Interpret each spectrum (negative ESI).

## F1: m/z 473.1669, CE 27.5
[59.0139,11] = C2H3O2- / [71.0140,8] = C3H3O2- / [85.0295,5] = C4H5O2- / [89.0244,6] = C3H5O3- / [117.0347,23] = C8H5O- / [119.0503,21] = C8H7O- / [145.0296,100] = C9H5O2- / [161.0600,4] = C10H9O2- / [163.0401,27] = C9H7O3- / [191.0563,15] = C7H11O6- / [473.1681,45] = C21H29O12- precursor
Result: C21H29O12-; most likely C21H30O12 as [M-H]-. No structure assigned.
Candidates for C21H30O12 [M-H]-, with the chance of each: CC(O)C(O)C(O)C(O)COC1OC(COC(=O)C=Cc2ccc(O)cc2)C(O)C(O)C1O (in silico), p=17%; not listed, p=83%

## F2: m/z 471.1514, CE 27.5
[59.0138,30] = C2H3O2- / [71.0140,13] = C3H3O2- / [85.0296,63] = C4H5O2- / [89.0247,5] = C3H5O3- / [96.9604,18] / [98.9560,14] / [101.0243,9] = C4H5O3- / [113.0248,7] = C5H5O3- / [119.0500,16] = C8H7O- / [132.0220,22] / [133.0294,9] = C8H5O2- / [134.0375,79] = C8H6O2-• / [137.0248,4] = C7H5O3- / [145.0303,4] = C9H5O2- / [147.0455,15] = C9H7O2- / [148.0531,8] / [149.0602,15] = C9H9O2- / [160.0168,100] / [163.0402,14] = C9H7O3- / [175.0403,83] = C10H7O3- / [176.0481,34] = C10H8O3-• / [177.0195,11] = C9H5O4- / [178.0272,10] = C9H6O4-• / [191.0560,9] = C7H11O6- / [191.0717,48] = C11H11O3- / [192.0428,5] / [193.0506,72] = C10H9O4- / [207.0660,12] = C11H11O4- / [220.0383,5] / [235.0614,97] = C12H11O5- / [265.0717,35] = C13H13O6- / [295.0828,56] = C14H15O7- / [355.1057,4]
Result: C21H27O12-; most likely C21H28O12 as [M-H]-. No structure assigned.

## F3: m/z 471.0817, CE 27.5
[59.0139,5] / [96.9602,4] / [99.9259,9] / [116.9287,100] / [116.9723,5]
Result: Not annotated.

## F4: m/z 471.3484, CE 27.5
[97.0660,5] = C6H9O- / [391.2990,6] / [405.3187,6] / [407.3334,10] = C29H43O- (loss of CH2O2 + H2O) / [451.3221,10] / [453.3381,44] = C30H45O3- (loss of H2O) / [471.3484,100] = C30H47O4- precursor
Result: Ion formula C30H47O4-; adduct and structure open. Class: Prenol lipids.

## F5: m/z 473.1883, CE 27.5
[59.0139,56] = C2H3O2- / [71.0138,47] = C3H3O2- / [73.0294,21] = C3H5O2- / [83.0137,6] = C4H3O2- / [85.0295,16] = C4H5O2- / [89.0245,54] = C3H5O3- / [96.9601,10] / [99.0088,17] = C4H3O3- / [101.0244,36] = C4H5O3- / [113.0245,14] = C5H5O3- / [115.0399,6] = C5H7O3- / [119.0352,9] = C4H7O4- / [119.0716,5] = C5H11O3- / [125.0248,6] = C6H5O3- / [131.0353,6] = C5H7O4- / [149.0457,10] = C5H9O5- / [161.0458,11] = C6H9O5- / [191.0564,9] = C7H11O6- / [233.0670,5] = C9H13O7- / [281.1247,18] = C11H21O8- / [295.1042,5] = C11H19O9- / [413.1670,100] = C16H29O12- (loss of C2H4O2)
Result: C18H33O14-; most likely C16H30O12 as [M+CH3COO]-. No structure assigned.

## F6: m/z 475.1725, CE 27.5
[59.0139,36] = C2H3O2- / [71.0138,15] = C3H3O2- / [85.0296,7] = C4H5O2- / [89.0245,8] = C3H5O3- / [92.1077,6] / [93.0345,26] = C6H5O- / [106.0664,13] = C7H8N- / [108.0820,24] = C7H10N- / [137.0245,36] = C7H5O3- / [148.0405,47] = C8H6NO2- / [152.0714,10] = C8H10NO2- / [160.0406,34] = C9H6NO2- / [161.0484,42] = C9H7NO2-• / [162.0565,7] = C9H8NO2- / [166.0869,5] = C9H12NO2- / [193.0377,19] = C9H7NO4-• / [267.1142,7] = C16H15N2O2- / [269.1299,85] = C16H17N2O2- / [295.1091,69] = C17H15N2O3- / [313.1200,59] = C17H17N2O4- / [355.1299,14] = C19H19N2O5- / [475.1730,100] = C23H27N2O9- precursor
Result: C23H27N2O9-; most likely C23H28N2O9 as [M-H]-. No structure assigned.

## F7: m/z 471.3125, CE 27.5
[175.1132,5] = C12H15O- / [177.1286,7] = C12H17O- / [387.2708,6] = C28H35O- (loss of CH8O4) / [389.2875,6] / [409.3119,100] = C28H41O2- (loss of CH2O3) / [427.3207,10] = C28H43O3- (loss of CO2) / [471.3120,58] = C29H43O5- precursor
Result: C29H43O5-; most likely C29H44O5 as [M-H]-. No structure assigned.

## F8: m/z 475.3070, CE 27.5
[125.0609,8] = C7H9O2- / [151.0406,11] = C8H7O3- / [221.0827,4] = C12H13O4- / [235.0978,100] = C13H15O4- / [236.1043,7] / [375.2177,14] = C22H31O5- / [475.3074,74] = C28H43O6- precursor
Result: C28H43O6-; most likely C28H44O6 as [M-H]-. No structure assigned.

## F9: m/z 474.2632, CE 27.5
[78.9591,8] = O3P- / [277.2177,100] = C18H29O2-
Result: Level 3: LPE 18:3 | C23H42NO7P | [M-H]-. The chain is known only by its carbons and double bonds.

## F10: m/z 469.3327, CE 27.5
[289.2180,1] = C19H29O2- / [393.3162,1] = C28H41O- (loss of C2H4O3) / [425.3442,2] = C29H45O2- (loss of CO2) / [441.3394,1] / [469.3332,100] = C30H45O4- precursor
Result: Ion formula C30H45O4-; adduct and structure open.

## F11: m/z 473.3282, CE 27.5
[59.0140,8] = C2H3O2- / [263.2011,9] = C17H27O2- / [391.3029,6] / [393.3181,7] / [409.3137,6] / [411.3279,59] = C28H43O2- (loss of CH2O3) / [455.3174,34] = C29H43O4- (loss of H2O) / [473.3288,100] = C29H45O5- precursor
Result: C29H45O5-; most likely C29H46O5 as [M-H]-. No structure assigned.

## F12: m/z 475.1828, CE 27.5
[59.0139,53] = C2H3O2- / [146.0376,54] = C9H6O2-• / [161.0607,17] = C10H9O2- / [164.0481,38] = C9H8O3-• / [179.0715,100] = C10H11O3-
Result: Ion formula C21H31O12-; adduct and structure open.
Candidates for C19H28O10 [M+CH3COO]-, with the chance of each: COc1cc(C=CCO)ccc1OC(CO)COC1OC(CO)C(O)C(O)C1O, p=24%; COc1cc(C=CCOC(CO)COC2OC(CO)C(O)C(O)C2O)ccc1O, p=4%; not listed, p=72%

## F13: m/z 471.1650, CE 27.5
[59.0139,11] = C2H3O2- / [61.9884,7] / [71.0140,5] = C3H3O2- / [89.0247,5] = C3H5O3- / [101.0247,4] = C4H5O3- / [117.0347,19] = C8H5O- / [119.0502,100] = C8H7O- / [145.0296,58] = C9H5O2- / [163.0401,60] = C9H7O3- / [293.0883,6] = C11H17O9- / [307.0831,18] = C15H15O7- / [329.0647,5]
Result: Best ion formula, uncertain: C25H27O9-.

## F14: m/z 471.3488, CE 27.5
[407.3310,1] = C29H43O- (loss of CH2O2 + H2O) / [427.3592,13] = C29H47O2- (loss of CO2) / [453.3385,11] = C30H45O3- (loss of H2O) / [471.3489,100] = C30H47O4- precursor
Result: Ion formula C30H47O4-; adduct and structure open.

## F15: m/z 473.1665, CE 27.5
[59.0139,21] = C2H3O2- / [133.0295,5] = C8H5O2- / [134.0374,100] = C8H6O2-• / [136.0166,51] = C7H4O3-• / [149.0609,93] = C9H9O2- / [151.0402,60] = C8H7O3- / [191.0563,11] = C7H11O6- / [211.0609,5] = C10H11O5- / [415.1268,8] / [473.1721,14] = C21H29O12- precursor
Result: C21H29O12-; most likely C21H30O12 as [M-H]-. No structure assigned.

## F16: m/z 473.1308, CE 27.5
[59.0138,13] = C2H3O2- / [61.9884,9] / [71.0140,10] = C3H3O2- / [89.0247,10] = C3H5O3- / [96.9602,11] / [99.0090,6] = C4H3O3- / [109.0296,55] = C6H5O2- / [111.0089,33] = C5H3O3- / [116.9288,5] / [119.0503,6] = C8H7O- / [135.0452,44] = C8H7O2- / [149.0239,5] = C8H5O3- / [149.0608,11] = C9H9O2- / [159.0449,7] = C10H7O2- / [160.0408,5] / [161.0439,7] / [162.0324,8] / [163.0397,9] = C9H7O3- / [175.0402,6] = C10H7O3- / [177.0558,43] = C10H9O3- / [179.0347,16] = C9H7O4- / [191.0353,6] = C10H7O4- / [191.0559,7] = C7H11O6- / [219.0297,7] = C11H7O5- / [219.0664,7] = C12H11O4- / [221.0457,100] = C11H9O5- / [293.0670,5] = C14H13O7- / [311.0778,64] = C14H15O8- / [473.1297,32] = C20H25O13- precursor
Result: C20H25O13-; most likely C20H26O13 as [M-H]-. No structure assigned.

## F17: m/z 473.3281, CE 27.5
[59.0138,8] = C2H3O2- / [81.0348,4] = C5H5O- / [159.1028,14] = C8H15O3- / [327.2327,10] = C22H31O2- / [329.2494,12] = C22H33O2- / [331.2498,9] = C18H35O5- / [343.2645,19] = C23H35O2- / [411.3277,75] = C28H43O2- (loss of CH2O3) / [455.3175,49] = C29H43O4- (loss of H2O) / [473.3285,100] = C29H45O5- precursor
Result: C29H45O5-; most likely C29H46O5 as [M-H]-. No structure assigned.

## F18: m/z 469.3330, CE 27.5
[117.0347,5] = C8H5O- / [119.0502,4] = C8H7O- / [145.0297,30] = C9H5O2- / [163.0405,2] = C9H7O3- / [283.0864,1] / [287.2231,3] = C16H31O4- / [431.2460,2] / [433.2603,11] / [439.3226,22] = C29H43O3- (loss of CH2O) / [469.3341,100] = C30H45O4- precursor
Result: Ion formula C30H45O4-; adduct and structure open.

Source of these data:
Species named by the depositors: Crataegus pinnatifida
Instrument: Q Exactive
Title: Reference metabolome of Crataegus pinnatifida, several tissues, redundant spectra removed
